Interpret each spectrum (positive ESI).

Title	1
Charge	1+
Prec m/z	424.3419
[85.0287, 2808] = C4H5O2+
[95.0857, 373] = C7H11+
[109.1002, 263] = C8H13+
[119.0844, 321] = C9H11+
[133.0989, 271]
[144.1021, 1818] = C7H14NO2+
[149.1326, 225] = C11H17+
[161.1316, 472] = C12H17+
[163.1498, 300]
[245.2263, 251] = C18H29+
[263.2390, 344]
[335.1894, 291]
[353.1977, 325]
[424.3419, 10000] = precursor
Result: Lipid: CAR 18:2 (C25H45NO4, [M+H]+). Eluted at 6.4 min.

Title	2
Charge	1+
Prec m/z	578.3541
[120.0809, 906] = C8H10N+
[136.0752, 3801] = C8H10NO+
[185.1626, 1699]
[199.1794, 539] = C11H23N2O+
[201.1190, 699]
[207.1119, 10000] = C11H15N2O2+
[213.1598, 680] = C11H21N2O2+
[235.1076, 8408] = C12H15N2O3+
[236.1067, 1034] = C16H14NO+
[245.1846, 1152]
[246.1895, 455]
[263.1415, 986]
[334.1738, 3264]
[335.1768, 520]
Result: Likely formula C29H47N5O7 ([M+H]+, ion C29H48N5O7+). Eluted at 3.8 min.

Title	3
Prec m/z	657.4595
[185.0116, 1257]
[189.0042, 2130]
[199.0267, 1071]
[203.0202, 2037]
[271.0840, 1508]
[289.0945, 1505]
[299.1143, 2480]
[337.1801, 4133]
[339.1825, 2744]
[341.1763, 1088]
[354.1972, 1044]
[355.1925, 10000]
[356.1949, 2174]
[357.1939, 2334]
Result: No annotation. Eluted at 7.1 min.

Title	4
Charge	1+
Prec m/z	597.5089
[97.1009, 1892] = C7H13+
[111.1165, 2130] = C8H15+
[133.1006, 1874] = C10H13+
[147.1165, 1826] = C11H15+
[149.1326, 1598] = C11H17+
[161.1324, 2271] = C12H17+
[165.1266, 1641] = C11H17O+
[175.1479, 2318] = C13H19+
[179.1427, 2072] = C12H19O+
[193.1591, 2183] = C13H21O+
[245.2262, 8037] = C18H29+
[263.2369, 10000] = C18H31O+
[264.2409, 2042]
[281.2468, 2546] = C18H33O2+
Result: The ion is C36H69O6+. Class: Fatty Acyls. Eluted at 6.7 min.

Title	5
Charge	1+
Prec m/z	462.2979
[98.9866, 1089]
[122.1023, 1196]
[131.0857, 1089] = C10H11+
[135.1170, 1100] = C10H15+
[149.0970, 2242]
[175.1446, 1445]
[203.1448, 1089]
[290.2833, 10000] = C20H36N+
[291.2818, 1285]
[308.2932, 3909] = C20H38NO+
[309.2964, 1934]
[353.2031, 1047]
[388.2670, 1356]
[462.2971, 1571] = precursor
Result: The ion is C25H45KNO4+. This ion alone may not settle the call. Eluted at 6.4 min.

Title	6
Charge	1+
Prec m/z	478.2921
[95.0829, 656]
[99.0777, 502]
[104.1086, 784]
[105.0692, 590] = C8H9+
[112.0811, 420]
[121.1023, 525]
[123.1167, 583] = C9H15+
[133.1006, 665] = C10H13+
[173.0213, 544] = C3H10O6P+
[184.0750, 2361] = C12H10NO+
[306.2775, 2505] = C20H36NO+
[307.2789, 580]
[337.2733, 10000] = C21H37O3+
[338.2764, 1675]
Result: The ion is C23H45NO7P+. Class: Glycerophospholipids. Eluted at 6.3 min.

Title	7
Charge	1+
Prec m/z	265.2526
[91.0563, 2517]
[93.0704, 10000] = C7H9+
[95.0862, 6992] = C7H11+
[97.0646, 3274] = C6H9O+
[97.1009, 2494] = C7H13+
[107.0856, 8628] = C8H11+
[109.1018, 5132] = C8H13+
[111.0810, 2479] = C7H11O+
[121.1011, 7681] = C9H13+
[135.1167, 8423] = C10H15+
[149.1311, 2737]
[163.1481, 1835] = C12H19+
[247.2406, 4290]
[265.2534, 4360] = precursor
Result: The ion is C18H33O+. Eluted at 7.1 min.

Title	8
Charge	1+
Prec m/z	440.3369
[85.0290, 1655] = C4H5O2+
[144.1031, 838]
[149.0945, 956]
[149.1278, 764]
[185.1367, 774]
[189.1611, 1238]
[231.0902, 1158]
[255.0909, 1164]
[287.1133, 1927]
[351.1833, 1110]
[373.7351, 908]
[416.7454, 774]
[438.2661, 779]
[440.3358, 10000] = precursor
Result: Lipid: CAR 18:2;O (C25H45NO5, [M+H]+). Eluted at 5.9 min.

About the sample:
Sample origin: Mus musculus
Mass spectrometer: impact
Health: healthy
Material: caecum tissue
Extract: methanol-water (1:1)
Method: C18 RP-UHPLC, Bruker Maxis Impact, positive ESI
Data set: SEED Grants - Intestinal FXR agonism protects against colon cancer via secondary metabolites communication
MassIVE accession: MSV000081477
